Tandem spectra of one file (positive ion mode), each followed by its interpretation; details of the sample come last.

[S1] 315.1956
- BIG PEAKS, 50-100%: 251.1793 [C19H23+ (loss of CH2O2 + H2O)]	269.1896 [C19H25O+ (loss of CH2O2)]
- MID-SIZE PEAKS, 15-50%: 145.1008 [C11H13+]	157.1001 [C12H13+]	159.1163 [C12H15+]	169.1008 [C13H13+]	171.1165 [C13H15+]	173.1319 [C13H17+]	195.1164 [C15H15+]	209.1320 [C16H17+]	223.1477 [C17H19+ (loss of C3H8O3)]	241.1945 [C18H25+ (loss of C2H2O3)]	297.1846 [C20H25O2+ (loss of H2O)]
- SMALL PEAKS, 0-15%: 95.0853 [C7H11+]	105.0696 [C8H9+]	143.0854 [C11H11+]	210.0306	213.1271 [C15H17O+]
Annotation: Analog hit: 7beta,18-Dihydroxykaurenolide | C=C1CC23CC1CCC2C1(C)CCCC2(CO)C(=O)OC(C21)C3O | [M+H]+ | delta -18.0106 | -H2O. Ion formula C20H27O3+. Likely change: water lost: an anhydro form, or an in-source dehydration ion of the same compound. Treat the relationship as a lead only. tR 460 s.

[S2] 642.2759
- BIG PEAKS, 50-100%: 149.0593 [C9H9O2+]	181.0856 [C10H13O3+]	209.0804 [C11H13O4+]
- MID-SIZE PEAKS, 15-50%: 177.0544 [C10H9O3+]
- SMALL PEAKS, 0-15%: 85.0279 [C4H5O2+]	97.0281	121.0640 [C8H9O+]	145.0489 [C6H9O4+]	163.0382	191.0703 [C11H11O3+]	193.0858 [C11H13O3+]
Annotation: C30H44NO14+; most likely C30H40O14 as [M+NH4]+. No structure assigned. tR 462 s.

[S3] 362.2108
- BIG PEAKS, 50-100%: 86.0960 [C5H12N+]
- MID-SIZE PEAKS, 15-50%: 150.0578 [C5H12NO2S+]	185.1646 [C10H21N2O+]
- SMALL PEAKS, 0-15%: 120.0805 [C8H10N+]	133.0317	133.8375	249.1274
Annotation: C16H32N3O4S+; most likely C16H31N3O4S as [M+H]+. No structure assigned. Class: Polypeptides. tR 468 s.
Ranked candidates for C16H31N3O4S [M+H]+: 19% Ile-Val-Met, CCC(C)C(N)C(=O)NC(C(=O)NC(CCSC)C(=O)O)C(C)C | 5% Leu-Val-Met, CSCCC(NC(=O)C(NC(=O)C(N)CC(C)C)C(C)C)C(=O)O | 4% Val-Ile-Met, CCC(C)C(NC(=O)C(N)C(C)C)C(=O)NC(CCSC)C(=O)O | 72% not listed

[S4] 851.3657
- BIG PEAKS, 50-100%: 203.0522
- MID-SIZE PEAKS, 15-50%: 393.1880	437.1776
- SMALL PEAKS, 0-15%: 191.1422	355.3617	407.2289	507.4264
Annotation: Unknown. tR 472 s.

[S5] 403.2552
- BIG PEAKS, 50-100%: 86.0960 [C5H12N+]	143.1174 [C7H15N2O+]
- MID-SIZE PEAKS, 15-50%: 171.1123 [C8H15N2O2+]	347.0947
- SMALL PEAKS, 0-15%: 201.0534 [C12H9O3+]	215.1386 [C10H19N2O3+]
Annotation: C18H35N4O6+; most likely C18H34N4O6 as [M+H]+. No structure assigned. tR 473 s.

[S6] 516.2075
- BIG PEAKS, 50-100%: 145.0854 [C7H13O3+]	165.0543 [C9H9O3+]
- MID-SIZE PEAKS, 15-50%: 127.0748 [C7H11O2+]	136.0752	182.0808 [C9H12NO3+]
- SMALL PEAKS, 0-15%: 127.0385 [C6H7O3+]	166.0492 [C8H8NO3+]	178.0862 [C10H12NO2+]
Annotation: The ion is best explained as C23H34NO12+. tR 476 s.

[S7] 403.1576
- BIG PEAKS, 50-100%: 359.1677	403.1571 [C21H25FN2O3P+ (precursor)]
- MID-SIZE PEAKS, 15-50%: 86.0959 [C5H12N+]	187.1432	227.0522	317.1568
- SMALL PEAKS, 0-15%: 143.1166	175.9604	341.1573	385.1461
Annotation: Best formula C21H24FN2O3P as [M+H]+; not identified further. tR 487 s.

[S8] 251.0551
- BIG PEAKS, 50-100%: 177.0542 [C10H9O3+ (loss of C2H2O3)]
- SMALL PEAKS, 0-15%: 149.0594 [C9H9O2+]	183.9240	203.0060	205.0489 [C11H9O4+ (loss of CH2O2)]
Annotation: C12H11O6+; most likely C12H10O6 as [M+H]+. No structure assigned. tR 489 s.
Ranked candidates for C12H10O6 [M+H]+: 16% (8-hydroxy-6-methoxy-1-oxoisochromen-3-yl)methyl formate, COc1cc(O)c2c(=O)oc(COC=O)cc2c1 | 6% 7-ethyl-3,5,6,8-tetrahydroxynaphthalene-1,2-dione, CCc1c(O)c(O)c2c(c1O)C(=O)C(=O)C(O)=C2 | 4% 2-(8-hydroxy-6-methoxy-1-oxo-1H-isochromen-3-yl)acetic acid, COc1cc(O)c2c(=O)oc(CC(=O)O)cc2c1 | 74% not listed

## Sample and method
Organism or sample type: Sorghum bicolor
Mass spectrometer: Orbitrap Fusion
Method: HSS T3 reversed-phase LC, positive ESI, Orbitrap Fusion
Material: root
Strain: accession PI29
Data set: Sorghum Root Metabolomics
MassIVE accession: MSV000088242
